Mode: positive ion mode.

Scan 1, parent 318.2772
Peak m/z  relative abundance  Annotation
318.2785  999  C21H36NO+ precursor
227.2199  42
226.2166  287  C14H28NO+ (C7H8 lost)
92.0575  35
91.0542  488  C7H7+
60.0448  29  C2H6NO+
58.0656  175  C3H8N+
-> Ion C21H36NO+, likely [M]+ of C21H36NO; structure open. Class: Benzene and substituted derivatives. Estimated probability 0.94. It comes off at 234 s.
Chance of each structure for C21H36NO [M]+: CC(=O)CCCCCCCCCC[N+](C)(C)Cc1ccccc1 (in silico): 23%; not listed: 77%

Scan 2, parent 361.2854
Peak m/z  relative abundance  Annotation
361.2849  999  C22H37N2O2+ precursor
345.2620  171
344.2581  587  C22H34NO2+ (NH3 lost)
290.2108  159  C18H28NO2+ (C4H9N lost)
273.1843  195  C18H25O2+ (C4H12N2 lost)
245.1895  184  C17H25O+ (C5H12N2O lost)
175.0754  163  C11H11O2+ (C11H26N2 lost)
163.0753  173  C10H11O2+ (C12H26N2 lost)
151.0753  114  C9H11O2+
147.0804  162  C10H11O+
81.0700  221  C6H9+
72.0810  749  C4H10N+
70.0654  268  C4H8N+
67.0546  198  C5H7+
-> Ion formula C22H37N2O2+; adduct and structure open. Estimated probability 0.99. It comes off at 235 s.

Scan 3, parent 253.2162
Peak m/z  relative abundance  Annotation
253.2158  450  C16H29O2+ precursor
235.2057  530  C16H27O+ (H2O lost)
217.1952  719  C16H25+ (2 H2O lost)
135.1168  652  C10H15+ (C6H14O2 lost)
133.1009  384  C10H13+ (C6H16O2 lost)
121.1012  679  C9H13+ (C7H16O2 lost)
111.1168  415  C8H15+ (C8H14O2 lost)
109.1012  536  C8H13+ (C8H16O2 lost)
97.1012  891  C7H13+ (C9H16O2 lost)
95.0855  919  C7H11+ (C9H18O2 lost)
83.0856  994  C6H11+ (C10H18O2 lost)
81.0700  872  C6H9+ (C10H20O2 lost)
69.0702  999  C5H9+ (C11H20O2 lost)
55.0547  407  C4H7+ (C12H22O2 lost)
-> Ion formula C16H29O2+; adduct and structure open. Class: Fatty Acyls. Estimated probability 1.00. It comes off at 236 s.

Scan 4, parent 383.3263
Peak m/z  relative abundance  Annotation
366.3195  284
365.3162  999  C22H41N2O2+ (H2O lost)
349.2930  152
348.2897  562  C22H38NO2+ (H2O + NH3 lost)
121.1011  50  C9H13+
109.1012  46  C8H13+
98.0600  43  C5H8NO+
95.0855  110  C7H11+
93.0699  50  C7H9+
81.0700  98  C6H9+
73.0650  46  C4H9O+
72.0810  702  C4H10N+
70.0654  220  C4H8N+
67.0545  73  C5H7+
-> Ion C22H43N2O3+, likely [M+H]+ of C22H42N2O3; structure open. Estimated probability 0.97. It comes off at 237 s.

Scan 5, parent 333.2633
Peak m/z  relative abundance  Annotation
280.2346  192
279.2313  999  C18H31O2+ (3 H2O lost)
261.2210  191  C18H29O+ (H8O4 lost)
149.1324  166  C11H17+ (C7H20O5 lost)
149.0597  295
137.1323  183  C10H17+ (C8H20O5 lost)
123.1167  239  C9H15+
121.1011  161  C9H13+
113.0960  235  C7H13O+
109.1011  268  C8H13+
95.0855  602  C7H11+
85.1012  189  C6H13+
81.0700  665  C6H9+
67.0545  374  C5H7+
-> Ion C18H37O5+, likely [M+H]+ of C18H36O5; structure open. Class: Fatty Acyls. Estimated probability 0.98. It comes off at 238 s.
Chance of each structure for C18H36O5 [M+H]+: CCCCCC(O)C(O)CC(O)CCCCCCCCC(=O)O (in silico): 5%; 9,10,13-trihydroxystearic acid, CCCCCC(O)CCC(O)C(O)CCCCCCCC(=O)O: 4%; 9,12,13-trihydroxyoctadecanoic acid, CCCCCC(O)C(O)CCC(O)CCCCCCCC(=O)O (in silico): 3%; not listed: 88%

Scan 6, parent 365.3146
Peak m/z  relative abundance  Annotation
365.3159  999  C22H41N2O2+ precursor
349.2928  153
348.2894  609  C22H38NO2+ (NH3 lost)
330.2802  60  C22H36NO+ (H2O + NH3 lost)
121.1011  73  C9H13+
119.0856  56  C9H11+
109.1012  63  C8H13+
107.0855  56  C8H11+
95.0855  128  C7H11+
93.0699  53  C7H9+
81.0700  111  C6H9+
72.0810  722  C4H10N+
70.0654  249  C4H8N+
67.0546  66  C5H7+
-> Ion formula C22H41N2O2+; adduct and structure open. Estimated probability 0.99. It comes off at 238 s.

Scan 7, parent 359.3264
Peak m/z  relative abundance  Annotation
359.3266  720  C20H43N2O3+ precursor
342.3224  214
341.3162  916  C20H41N2O2+ (H2O lost)
325.2925  263
324.2891  999  C20H38NO2+ (H2O + NH3 lost)
306.2781  48  C20H36NO+ (2 H2O + NH3 lost)
109.1011  53  C8H13+
95.0855  98  C7H11+
81.0700  64  C6H9+
73.0650  48  C4H9O+
72.0810  542  C4H10N+
-> Ion C20H43N2O3+, likely [M+H]+ of C20H42N2O3; structure open. Estimated probability 1.00. It comes off at 239 s.
Chance of each structure for C20H42N2O3 [M+H]+: NCCCCNC(=O)CCCCCCCCC(O)CCCCCCO (in silico): 9%; NCCCCNC(=O)CCCCCCCC(O)CCCCCCCO (in silico): 7%; not listed: 84%

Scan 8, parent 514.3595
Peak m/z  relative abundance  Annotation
132.0735  62
131.0702  999  C6H11O3+
117.0910  99  C6H13O2+
103.0753  129  C5H11O2+
59.0496  799  C3H7O+
-> Ion C24H52NO10+, likely [M+NH4]+ of C24H48O10; structure open. Estimated probability 0.98. It comes off at 240 s.
Chance of each structure for C24H48O10 [M+NH4]+: CC(O)COC(C)COC(C)COC(C)COC(C)COC(C)COC(C)COC(C)C(=O)O (in silico): 16%; CC(O)COC(C)COC(C)COC(C)C(=O)OC(C)COC(C)COC(C)COC(C)CO: 8%; CC(O)COC(C)COC(C)COC(C)COC(C)COC(C)COC(C)COCCC(=O)O: 4%; not listed: 72%

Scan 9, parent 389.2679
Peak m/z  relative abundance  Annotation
389.2701  226  C24H37O4+ precursor
372.2614  160
371.2576  525  C24H35O3+ (H2O lost)
354.2505  325
353.2473  999  C24H33O2+ (2 H2O lost)
336.2400  218
335.2365  635  C24H31O+ (3 H2O lost)
317.2259  230  C24H29+ (H8O4 lost)
271.1692  181  C18H23O2+ (C6H14O2 lost)
253.1584  156
245.1538  207  C16H21O2+ (C8H16O2 lost)
157.1012  193  C12H13+
95.0855  200  C7H11+
81.0700  160  C6H9+
-> Ion formula C24H37O4+; adduct and structure open. Class: Steroids and steroid derivatives. Estimated probability 1.00. It comes off at 240 s.

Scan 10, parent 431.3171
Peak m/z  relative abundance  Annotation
414.3089  351
413.3051  999  C27H41O3+ (H2O lost)
395.2942  334  C27H39O2+ (2 H2O lost)
173.1326  288  C13H17+
161.1325  334  C12H17+
159.1170  479  C12H15+
147.1169  304  C11H15+
145.1012  276  C11H13+
133.1015  237  C10H13+
121.1013  266  C9H13+
109.1014  290  C8H13+
107.0857  282  C8H11+
95.0856  496  C7H11+
81.0701  272  C6H9+
-> Ion formula C27H43O4+; adduct and structure open. Class: Steroids and steroid derivatives. Estimated probability 1.00. It comes off at 240 s.

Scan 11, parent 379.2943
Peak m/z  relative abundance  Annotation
379.2955  409  C22H39N2O3+ precursor
362.2891  271
361.2849  999  C22H37N2O2+ (H2O lost)
345.2616  99
344.2583  404  C22H34NO2+ (H2O + NH3 lost)
290.2108  92  C18H28NO2+ (C4H11NO lost)
273.1843  125
245.1899  134  C17H25O+ (C5H14N2O2 lost)
175.0755  101  C11H11O2+
163.0753  93  C10H11O2+
147.0804  112  C10H11O+
81.0700  146  C6H9+
72.0811  526  C4H10N+
67.0546  134  C5H7+
-> Ion formula C22H39N2O3+; adduct and structure open. Estimated probability 1.00. It comes off at 241 s.

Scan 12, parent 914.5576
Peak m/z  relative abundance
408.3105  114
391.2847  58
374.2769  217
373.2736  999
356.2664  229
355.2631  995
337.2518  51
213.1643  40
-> No annotation. It comes off at 242 s.

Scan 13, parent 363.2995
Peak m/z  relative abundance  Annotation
363.3000  889  C22H39N2O2+ precursor
346.2736  414  C22H36NO2+ (NH3 lost)
346.2044  223
257.1895  214
208.0967  438
166.0862  518  C9H12NO2+ (C13H27N lost)
149.0231  161
95.0857  205  C7H11+
93.0699  171  C7H9+
81.0701  230  C6H9+
72.0810  999  C4H10N+
70.0654  522  C4H8N+
60.0447  252  C2H6NO+
57.0703  232  C4H9+
-> Ion formula probably C22H39N2O2+. Estimated probability 0.76. It comes off at 246 s.

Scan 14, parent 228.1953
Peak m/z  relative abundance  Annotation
228.1967  120  C13H26NO2+ precursor
193.1586  310  C13H21O+ (H2O + NH3 lost)
175.1481  673  C13H19+ (2 H2O + NH3 lost)
147.1168  131  C11H15+ (C2H11NO2 lost)
133.1010  231  C10H13+ (C3H13NO2 lost)
119.0854  171  C9H11+ (C4H15NO2 lost)
109.1012  619  C8H13+ (C5H13NO2 lost)
97.1012  300  C7H13+ (C6H13NO2 lost)
95.0855  999  C7H11+ (C6H15NO2 lost)
83.0856  413  C6H11+ (C7H15NO2 lost)
81.0700  414  C6H9+ (C7H17NO2 lost)
69.0702  206  C5H9+ (C8H17NO2 lost)
67.0545  279  C5H7+ (C8H19NO2 lost)
55.0547  173  C4H7+ (C9H19NO2 lost)
-> Ion formula C13H26NO2+; adduct and structure open. Class: Fatty Acyls. Estimated probability 1.00. It comes off at 246 s.

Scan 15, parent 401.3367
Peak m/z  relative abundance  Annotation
401.3368  210  C22H45N2O4+ precursor
384.3299  164
383.3264  533  C22H43N2O3+ (H2O lost)
366.3214  214
365.3163  772  C22H41N2O2+ (2 H2O lost)
337.2924  154
336.2892  624  C21H38NO2+ (CH7NO2 lost)
318.2783  161  C21H36NO+ (CH9NO3 lost)
121.1012  121  C9H13+
109.1011  113  C8H13+
95.0855  203  C7H11+
81.0700  159  C6H9+
70.0654  999  C4H8N+
58.0656  237  C3H8N+
-> Ion C22H45N2O4+, likely [M+H]+ of C22H44N2O4; structure open. Estimated probability 0.96. It comes off at 248 s.

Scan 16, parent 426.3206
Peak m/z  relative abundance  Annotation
374.2773  105
373.2736  320  C24H37O3+ (2 H2O + NH3 lost)
372.2624  69
356.2667  272
355.2631  999  C24H35O2+ (H9NO3 lost)
354.2508  73
159.1169  85  C12H15+
145.1012  70  C11H13+
133.1012  70  C10H13+
126.0548  80
109.1012  72
107.0855  79  C8H11+
95.0853  101  C7H11+
81.0700  99  C6H9+
-> C24H40O5, [M+NH4]+: cholic acid or an isomer (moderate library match). CC(CCC(=O)O)C1CCC2C3C(O)CC4CC(O)CCC4(C)C3CC(O)C12C. It comes off at 249 s.

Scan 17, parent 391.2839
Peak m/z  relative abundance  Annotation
373.2738  358  C24H37O3+ (H2O lost)
356.2658  308
355.2631  999  C24H35O2+ (2 H2O lost)
337.2522  279  C24H33O+ (3 H2O lost)
159.1168  438  C12H15+
149.0233  991  C8H5O3+
147.1167  193  C11H15+
135.1167  183  C10H15+
133.1010  193  C10H13+
121.1011  186  C9H13+
107.0855  260  C8H11+
105.0699  184  C8H9+
95.0855  298  C7H11+
81.0700  307  C6H9+
-> Ion formula C24H39O4+; adduct and structure open. Class: Steroids and steroid derivatives. Estimated probability 1.00. It comes off at 250 s.

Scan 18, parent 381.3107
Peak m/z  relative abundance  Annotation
381.3103  272  C22H41N2O3+ precursor
364.3042  299
363.3006  999  C22H39N2O2+ (H2O lost)
347.2773  119
346.2738  426  C22H36NO2+ (H2O + NH3 lost)
292.2264  262  C18H30NO2+ (C4H11NO lost)
275.1999  147
247.2054  67  C17H27O+ (C5H14N2O2 lost)
175.1115  55  C12H15O+
163.0753  153  C10H11O2+
151.0753  147  C9H11O2+
83.0856  56  C6H11+
72.0810  502  C4H10N+
69.0702  148  C5H9+
-> Ion C22H41N2O3+, likely [M+H]+ of C22H40N2O3; structure open. Estimated probability 0.95. It comes off at 251 s.

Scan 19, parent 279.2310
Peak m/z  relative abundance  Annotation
279.2312  229  C18H31O2+ precursor
161.1324  134  C12H17+ (C6H14O2 lost)
149.0236  107
147.1168  129  C11H15+ (C7H16O2 lost)
135.1167  158  C10H15+ (C8H16O2 lost)
123.1168  238  C9H15+ (C9H16O2 lost)
121.1012  239  C9H13+ (C9H18O2 lost)
109.1012  532  C8H13+ (C10H18O2 lost)
95.0855  999  C7H11+ (C11H20O2 lost)
93.0699  144  C7H9+ (C11H22O2 lost)
83.0857  122  C6H11+ (C12H20O2 lost)
81.0700  992  C6H9+ (C12H22O2 lost)
69.0702  132  C5H9+
67.0546  650  C5H7+
-> Ion formula C18H31O2+; adduct and structure open. Class: Fatty Acyls. Estimated probability 1.00. It comes off at 252 s.

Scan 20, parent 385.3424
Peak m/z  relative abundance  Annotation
385.3422  294  C22H45N2O3+ precursor
368.3358  273
367.3318  999  C22H43N2O2+ (H2O lost)
351.3087  196
350.3053  758  C22H40NO2+ (H2O + NH3 lost)
121.1011  51  C9H13+
109.1011  42  C8H13+
98.0599  43  C5H8NO+
95.0855  82  C7H11+
81.0700  70  C6H9+
73.0650  46  C4H9O+
72.0810  595  C4H10N+
-> Ion C22H45N2O3+, likely [M+H]+ of C22H44N2O3; structure open. Estimated probability 0.98. It comes off at 252 s.

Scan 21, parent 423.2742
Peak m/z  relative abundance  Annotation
406.2665  285
405.2635  999  C24H37O5+ (H2O lost)
351.2321  164  C24H31O2+ (H8O4 lost)
341.2475  299  C23H33O2+ (CH6O4 lost)
323.2366  141  C23H31O+ (CH8O5 lost)
159.1168  134  C12H15+
147.1168  133  C11H15+
145.1011  153  C11H13+
135.1167  116  C10H15+
130.0862  112
107.0855  116  C8H11+
95.0855  261  C7H11+
93.0699  233  C7H9+
81.0700  134  C6H9+
-> Ion C24H39O6+, likely [M+H]+ of C24H38O6; structure open. Estimated probability 0.95. It comes off at 252 s.

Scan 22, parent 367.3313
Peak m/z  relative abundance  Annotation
367.3306  999  C22H43N2O2+ precursor
351.3073  154
350.3029  606
349.3220  466  C22H41N2O+ (H2O lost)
333.2975  121
332.2942  391  C22H38NO+ (H2O + NH3 lost)
322.2739  104  C20H36NO2+ (C2H7N lost)
121.1010  99  C9H13+
95.0855  172  C7H11+
93.0699  113  C7H9+
81.0700  156  C6H9+
72.0810  974  C4H10N+
70.0654  153  C4H8N+
67.0545  89  C5H7+
-> Ion formula C22H43N2O2+; adduct and structure open. Estimated probability 1.00. Co-elutes with scan 20, which gives this ion as a fragment: possibly formed in the source. It comes off at 253 s.

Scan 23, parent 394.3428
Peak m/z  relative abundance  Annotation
394.3428  879  C23H44N3O2+ precursor
377.3189  61
348.2895  87  C22H38NO2+ (CH6N2 lost)
278.2474  102  C18H32NO+ (C5H12N2O lost)
264.2320  48  C17H30NO+ (C6H14N2O lost)
100.0757  999  C5H10NO+
95.0854  41  C7H11+
72.0812  80  C4H10N+
-> Ion C23H44N3O2+, likely [M+H]+ of C23H43N3O2; structure open. Estimated probability 0.93. It comes off at 254 s.
Chance of each structure for C23H43N3O2 [M+H]+: CCCCCC=CCC=CCCCC(=O)NCCCCNCCCNC(C)=O (in silico): 15%; not listed: 85%

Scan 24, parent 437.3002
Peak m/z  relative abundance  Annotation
437.3001  508  C24H41N2O5+ precursor
419.2899  98  C24H39N2O4+ (H2O lost)
374.2697  85  C23H36NO3+ (CH5NO2 lost)
339.2280  296  C18H31N2O4+ (C6H10O lost)
321.2174  129  C18H29N2O3+ (C6H12O2 lost)
277.1979  129
276.1952  535  C17H26NO2+ (C7H15NO3 lost)
268.2093  137
267.2063  755  C15H27N2O2+ (C9H14O3 lost)
205.1782  166
204.1746  999  C14H22N+
125.0961  168  C8H13O+
97.1012  128  C7H13+
84.0808  101  C5H10N+
-> Ion formula probably C24H41N2O5+. Estimated probability 0.64. It comes off at 255 s.

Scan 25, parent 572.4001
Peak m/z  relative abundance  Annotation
447.3477  47
132.0736  61
131.0703  999  C6H11O3+
117.0910  128  C6H13O2+
103.0753  126  C5H11O2+
59.0496  840  C3H7O+
-> Ion C27H58NO11+, likely [M+NH4]+ of C27H54O11; structure open. Estimated probability 0.98. It comes off at 258 s.
Chance of each structure for C27H54O11 [M+NH4]+: CC(O)COC(C)COC(C)COC(C)COC(C)COC(C)COC(C)COC(C)COC(C)C(=O)O (in silico): 10%; CC(O)COC(C)COC(C)COC(C)C(=O)OC(C)COC(C)COC(C)COC(C)COC(C)CO: 8%; CC(O)COC(C)COC(C)COC(C)COC(C)COC(C)COC(C)COC(C)COCCC(=O)O: 7%; not listed: 75%

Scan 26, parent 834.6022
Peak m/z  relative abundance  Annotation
426.3206  126  C24H44NO5+
374.2769  140
373.2736  649  C24H37O3+
356.2667  256
355.2632  999  C24H35O2+
337.2527  66  C24H33O+
86.0963  67
72.0811  57
-> Ion formula C48H84NO10+; adduct and structure open. Estimated probability 0.95. It comes off at 259 s.

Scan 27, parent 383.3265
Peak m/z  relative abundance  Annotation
383.3270  724  C22H43N2O3+ precursor
366.3228  234
365.3163  999  C22H41N2O2+ (H2O lost)
364.3033  147
349.2933  130
348.2895  515  C22H38NO2+ (H2O + NH3 lost)
259.2056  160
231.2108  115
109.1012  117  C8H13+
95.0855  205  C7H11+
81.0700  215  C6H9+
72.0811  921  C4H10N+
70.0655  223  C4H8N+
67.0547  106  C5H7+
-> Ion C22H43N2O3+, likely [M+H]+ of C22H42N2O3; structure open. Estimated probability 0.95. It comes off at 261 s.

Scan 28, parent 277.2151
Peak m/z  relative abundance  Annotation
277.2155  733  C18H29O2+ precursor
149.1328  189  C11H17+ (C7H12O2 lost)
137.0596  387  C8H9O2+ (C10H20 lost)
135.1167  633  C10H15+ (C8H14O2 lost)
133.1007  122  C10H13+ (C8H16O2 lost)
121.1011  999  C9H13+ (C9H16O2 lost)
109.1011  120  C8H13+ (C10H16O2 lost)
107.0855  392  C8H11+ (C10H18O2 lost)
95.0855  260  C7H11+ (C11H18O2 lost)
93.0699  572  C7H9+ (C11H20O2 lost)
83.0855  134  C6H11+ (C12H18O2 lost)
81.0700  400  C6H9+ (C12H20O2 lost)
79.0544  288  C6H7+ (C12H22O2 lost)
67.0546  315  C5H7+
-> Ion formula C18H29O2+; adduct and structure open. Class: Fatty Acyls. Estimated probability 1.00. It comes off at 262 s.

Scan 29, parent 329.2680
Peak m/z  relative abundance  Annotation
297.2417  159  C18H33O3+ (CH4O lost)
280.2343  202
279.2313  999  C18H31O2+ (CH6O2 lost)
261.2210  282
135.1170  156  C10H15+ (C9H22O4 lost)
123.1167  202  C9H15+
121.1011  188  C9H13+
109.1012  357  C8H13+
107.0855  142  C8H11+
95.0855  570  C7H11+
93.0697  132  C7H9+
81.0700  521  C6H9+
69.0702  133  C5H9+
67.0546  252  C5H7+
-> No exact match. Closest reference: FA 18:1;O methyl ester ([M+H-H2O]+ 295.2632), shifted by +34.0055 (+H2O2). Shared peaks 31, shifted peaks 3. Ion formula C19H37O4+. Likely change: two hydroxyls across a double bond. The link is tentative. It comes off at 263 s.

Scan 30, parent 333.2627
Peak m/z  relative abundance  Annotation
280.2347  245
279.2312  999  C18H31O2+ (3 H2O lost)
149.0597  318
135.1167  315  C10H15+ (C8H22O5 lost)
127.1116  249  C8H15O+
123.1167  268  C9H15+
121.1011  259  C9H13+
113.0960  366  C7H13O+
109.1011  445  C8H13+
95.0855  659  C7H11+
85.1013  303  C6H13+
81.0700  732  C6H9+
67.0546  448  C5H7+
57.0704  417  C4H9+
-> Level 3: related to FA 18:1;O2, with +H2O (+18.0106 Da). 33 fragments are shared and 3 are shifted. Ion formula C18H37O5+. Suggests water added: a hydrated form, or a less dehydrated ion of the same compound. The link is tentative. It comes off at 265 s.

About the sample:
Species: Mus musculus
Instrument: Q Exactive
Sample: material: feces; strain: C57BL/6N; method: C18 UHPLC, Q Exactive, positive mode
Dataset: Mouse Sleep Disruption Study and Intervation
Keywords: Sleep Disruption
Repository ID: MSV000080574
